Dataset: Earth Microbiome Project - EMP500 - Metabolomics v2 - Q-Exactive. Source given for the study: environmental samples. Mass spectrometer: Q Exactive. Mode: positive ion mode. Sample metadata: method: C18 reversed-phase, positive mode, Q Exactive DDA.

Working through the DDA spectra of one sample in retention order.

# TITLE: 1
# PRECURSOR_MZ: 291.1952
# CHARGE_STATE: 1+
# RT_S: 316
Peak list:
1. 109.1011 [100.0] C8H13+
2. 127.1117 [18.5] C8H15O+
3. 143.0853 [16.0] C11H11+
4. 291.1946 [13.7] C18H27O3+ precursor
5. 171.0802 [11.3]
6. 233.1164 [9.2] C14H17O3+
7. 81.0700 [8.9] C6H9+
8. 273.1857 [7.1] C18H25O2+
9. 133.1013 [6.2] C10H13+
10. 67.0545 [6.1] C5H7+
11. 157.1013 [5.5] C12H13+
12. 109.0654 [5.0] C7H9O+
13. 95.0853 [4.7] C7H11+
14. 69.0701 [4.6] C5H9+
Assignment: Composition C18H27O3+; not identified further. (p = 1.00)

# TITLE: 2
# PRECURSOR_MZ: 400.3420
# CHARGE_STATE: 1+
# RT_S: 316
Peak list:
1. 132.1019 [100.0] C6H14NO2+
2. 86.0965 [41.6] C5H12N+
3. 155.1432 [5.5] C10H19O+
4. 342.2124 [4.6]
5. 95.0856 [4.1] C7H11+
6. 69.0702 [3.9]
7. 244.7350 [3.9]
8. 143.1510 [3.8]
9. 105.0699 [3.6]
10. 352.1246 [3.6]
11. 177.1618 [3.6]
Assignment: Composition C23H46NO4+; not identified further. Class: Carboxylic acids and derivatives. (p = 1.00)

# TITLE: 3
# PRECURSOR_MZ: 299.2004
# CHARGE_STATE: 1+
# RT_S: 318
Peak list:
1. 299.2005 [100.0] C20H27O2+ precursor
2. 211.1478 [56.7] C16H19+
3. 225.1273 [40.2] C16H17O+
4. 197.1322 [35.2] C15H17+
5. 202.0987 [33.7] C13H14O2+•
6. 81.0700 [33.1] C6H9+
7. 173.0964 [32.6] C12H13O+
8. 183.1168 [27.4] C14H15+
9. 157.1012 [26.3] C12H13+
10. 221.1324 [26.3] C17H17+
11. 143.0855 [26.1] C11H11+
12. 210.1405 [24.1] C16H18+•
13. 169.1013 [23.8] C13H13+
14. 155.0850 [23.1] C12H11+
Assignment: Composition C20H27O2+; not identified further. (p = 0.99)

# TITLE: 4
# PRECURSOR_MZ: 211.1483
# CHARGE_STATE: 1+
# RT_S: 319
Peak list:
1. 211.1481 [100.0] C16H19+ precursor
2. 196.1246 [40.2] C15H16+•
3. 169.1012 [16.4] C13H13+
4. 183.1169 [10.2] C14H15+
5. 181.1012 [8.9] C14H13+
6. 119.0856 [6.7] C9H11+
7. 155.0855 [5.7] C12H11+
8. 170.1091 [3.6]
9. 141.0698 [2.8] C11H9+
10. 133.1013 [2.5] C10H13+
11. 143.0854 [2.3] C11H11+
12. 157.1010 [2.2] C12H13+
13. 196.0882 [2.0]
14. 105.0699 [2.0] C8H9+
Assignment: Composition C16H19+; not identified further. (p = 0.99)

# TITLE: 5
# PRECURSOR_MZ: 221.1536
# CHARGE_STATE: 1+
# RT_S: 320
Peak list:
1. 221.1536 [100.0] C14H21O2+ precursor
2. 139.1117 [70.5] C9H15O+
3. 151.0755 [20.4] C9H11O2+
4. 119.0855 [14.1] C9H11+
5. 175.1482 [12.8] C13H19+
6. 95.0855 [9.1] C7H11+
7. 203.1431 [9.1] C14H19O+
8. 121.1012 [6.2] C9H13+
9. 123.0805 [5.6] C8H11O+
10. 121.0650 [5.2] C8H9O+
11. 133.1012 [5.1] C10H13+
12. 147.0804 [4.9] C10H11O+
13. 161.1327 [4.9] C12H17+
14. 81.0700 [4.8] C6H9+
Assignment: Composition C14H21O2+; not identified further. (p = 0.99)

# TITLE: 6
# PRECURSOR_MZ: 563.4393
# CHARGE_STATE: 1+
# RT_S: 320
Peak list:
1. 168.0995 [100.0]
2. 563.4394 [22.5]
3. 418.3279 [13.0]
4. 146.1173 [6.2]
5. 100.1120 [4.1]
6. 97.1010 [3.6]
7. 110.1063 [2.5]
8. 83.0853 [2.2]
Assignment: No annotation.

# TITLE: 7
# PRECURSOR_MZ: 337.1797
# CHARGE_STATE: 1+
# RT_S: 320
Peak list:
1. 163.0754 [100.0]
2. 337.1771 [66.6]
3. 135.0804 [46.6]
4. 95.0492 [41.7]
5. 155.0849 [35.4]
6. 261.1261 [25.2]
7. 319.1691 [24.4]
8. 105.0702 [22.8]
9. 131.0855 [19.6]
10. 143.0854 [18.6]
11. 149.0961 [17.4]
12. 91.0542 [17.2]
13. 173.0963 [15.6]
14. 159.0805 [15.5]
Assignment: No annotation.

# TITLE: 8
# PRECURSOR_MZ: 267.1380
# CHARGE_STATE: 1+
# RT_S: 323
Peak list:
1. 267.1378 [100.0] C18H19O2+ precursor
2. 185.0960 [77.5] C13H13O+
3. 252.1144 [55.8] C17H16O2+•
4. 225.1273 [44.2] C16H17O+
5. 239.1430 [37.3] C17H19O+
6. 224.1195 [31.2] C16H16O+•
7. 209.0961 [19.0] C15H13O+
8. 210.1038 [15.3] C15H14O+•
9. 142.0778 [11.5] C11H10+•
10. 249.1278 [10.2] C18H17O+
11. 221.1326 [8.9] C17H17+
12. 237.0907 [7.0] C16H13O2+
13. 159.0803 [6.9] C11H11O+
14. 207.1169 [5.8] C16H15+
Assignment: Composition C18H19O2+; not identified further. (p = 1.00)
